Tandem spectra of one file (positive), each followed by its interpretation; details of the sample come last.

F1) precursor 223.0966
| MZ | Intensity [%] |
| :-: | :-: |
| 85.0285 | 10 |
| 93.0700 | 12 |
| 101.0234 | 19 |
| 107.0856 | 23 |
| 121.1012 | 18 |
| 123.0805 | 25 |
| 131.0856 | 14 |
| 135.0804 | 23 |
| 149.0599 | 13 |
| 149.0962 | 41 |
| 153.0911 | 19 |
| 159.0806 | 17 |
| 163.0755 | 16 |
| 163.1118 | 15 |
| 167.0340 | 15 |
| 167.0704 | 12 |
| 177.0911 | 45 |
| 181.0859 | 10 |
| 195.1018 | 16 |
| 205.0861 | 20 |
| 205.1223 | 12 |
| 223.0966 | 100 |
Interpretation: Composition C12H15O4+; not identified further. Elutes at 6.7 min.
Peak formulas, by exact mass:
85.0285 = C4H5O2+
93.0700 = C7H9+
101.0234 = C4H5O3+
107.0856 = C8H11+
121.1012 = C9H13+
123.0805 = C8H11O+
131.0856 = C10H11+ (loss of C2H4O4)
135.0804 = C9H11O+ (loss of C3H4O3)
149.0599 = C9H9O2+ (loss of C3H6O2)
149.0962 = C10H13O+ (loss of C2H2O3)
153.0911 = C9H13O2+ (loss of C3H2O2)
159.0806 = C11H11O+ (loss of CH2O2 + H2O)
163.0755 = C10H11O2+ (loss of C2H4O2)
167.0340 = C8H7O4+ (loss of C4H8)
167.0704 = C9H11O3+ (loss of C3H4O)
177.0911 = C11H13O2+ (loss of CH2O2)
181.0859 = C10H13O3+ (loss of C2H2O)
195.1018 = C11H15O3+ (loss of CO)
205.0861 = C12H13O3+ (loss of H2O)
223.0966 = C12H15O4+ precursor

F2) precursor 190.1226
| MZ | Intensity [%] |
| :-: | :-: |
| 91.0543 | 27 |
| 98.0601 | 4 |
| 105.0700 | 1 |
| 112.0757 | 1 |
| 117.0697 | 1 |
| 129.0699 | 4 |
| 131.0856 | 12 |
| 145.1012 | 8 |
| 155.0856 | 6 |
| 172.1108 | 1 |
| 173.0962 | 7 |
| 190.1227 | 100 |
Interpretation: Composition C12H16NO+; not identified further. Elutes at 6.8 min.
Peak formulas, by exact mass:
91.0543 = C7H7+ (loss of C5H9NO)
98.0601 = C5H8NO+ (loss of C7H8)
129.0699 = C10H9+ (loss of C2H7NO)
131.0856 = C10H11+ (loss of C2H5NO)
145.1012 = C11H13+ (loss of CH3NO)
155.0856 = C12H11+ (loss of H2O + NH3)
173.0962 = C12H13O+ (loss of NH3)
190.1227 = C12H16NO+ precursor

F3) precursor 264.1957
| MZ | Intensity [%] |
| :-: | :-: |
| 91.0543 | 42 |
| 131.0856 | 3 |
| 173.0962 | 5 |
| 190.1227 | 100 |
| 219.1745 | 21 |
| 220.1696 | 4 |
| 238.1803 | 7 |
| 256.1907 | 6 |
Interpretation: Composition C16H26NO2+; not identified further. Elutes at 6.8 min.
Peak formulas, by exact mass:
91.0543 = C7H7+
190.1227 = C12H16NO+ (loss of C4H10O)
219.1745 = C15H23O+ (loss of CH3NO)
238.1803 = C14H24NO2+ (loss of C2H2)

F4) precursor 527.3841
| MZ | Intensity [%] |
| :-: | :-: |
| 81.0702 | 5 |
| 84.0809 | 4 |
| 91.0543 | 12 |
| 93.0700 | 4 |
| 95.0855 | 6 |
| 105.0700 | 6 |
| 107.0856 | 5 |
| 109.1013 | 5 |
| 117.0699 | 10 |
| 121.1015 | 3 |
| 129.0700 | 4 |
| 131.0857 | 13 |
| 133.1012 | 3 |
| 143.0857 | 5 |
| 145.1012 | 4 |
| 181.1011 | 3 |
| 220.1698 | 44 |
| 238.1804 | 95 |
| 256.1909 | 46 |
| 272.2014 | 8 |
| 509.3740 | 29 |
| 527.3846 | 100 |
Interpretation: Composition C32H51N2O4+; not identified further. Elutes at 6.8 min.
Peak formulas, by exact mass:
81.0702 = C6H9+
84.0809 = C5H10N+
91.0543 = C7H7+
93.0700 = C7H9+
95.0855 = C7H11+
105.0700 = C8H9+
107.0856 = C8H11+
109.1013 = C8H13+
117.0699 = C9H9+
129.0700 = C10H9+
131.0857 = C10H11+
143.0857 = C11H11+
145.1012 = C11H13+
220.1698 = C14H22NO+
238.1804 = C14H24NO2+
256.1909 = C14H26NO3+
272.2014 = C18H26NO+
509.3740 = C32H49N2O3+ (loss of H2O)
527.3846 = C32H51N2O4+ precursor

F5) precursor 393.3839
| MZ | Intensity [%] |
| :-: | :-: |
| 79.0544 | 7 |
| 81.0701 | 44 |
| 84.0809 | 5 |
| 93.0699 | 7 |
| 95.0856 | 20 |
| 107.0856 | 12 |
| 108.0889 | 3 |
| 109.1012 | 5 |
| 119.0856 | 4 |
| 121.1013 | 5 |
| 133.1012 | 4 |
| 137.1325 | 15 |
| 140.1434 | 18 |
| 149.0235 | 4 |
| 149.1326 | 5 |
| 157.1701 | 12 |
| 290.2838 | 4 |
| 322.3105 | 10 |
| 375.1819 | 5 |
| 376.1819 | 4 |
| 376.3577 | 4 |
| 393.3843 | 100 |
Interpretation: Ion C25H49N2O+, likely [M+H]+ of C25H48N2O; structure open. Class: Prenol lipids. Elutes at 6.9 min.
Peak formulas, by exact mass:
79.0544 = C6H7+
81.0701 = C6H9+
84.0809 = C5H10N+
93.0699 = C7H9+
95.0856 = C7H11+
107.0856 = C8H11+
109.1012 = C8H13+
119.0856 = C9H11+
121.1013 = C9H13+
133.1012 = C10H13+
137.1325 = C10H17+
140.1434 = C9H18N+
149.1326 = C11H17+
157.1701 = C9H21N2+
290.2838 = C20H36N+
322.3105 = C21H40NO+ (loss of C4H9N)
376.3577 = C25H46NO+ (loss of NH3)
393.3843 = C25H49N2O+ precursor

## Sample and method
Source given for the study: Ocean Environmental Samples
Instrument: Q Exactive
Study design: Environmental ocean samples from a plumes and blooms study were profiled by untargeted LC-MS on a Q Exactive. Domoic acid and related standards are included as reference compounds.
Method: Q Exactive LC-MS
Title: 220420 PlumesBlooms EnvMetabOrbi
Accession: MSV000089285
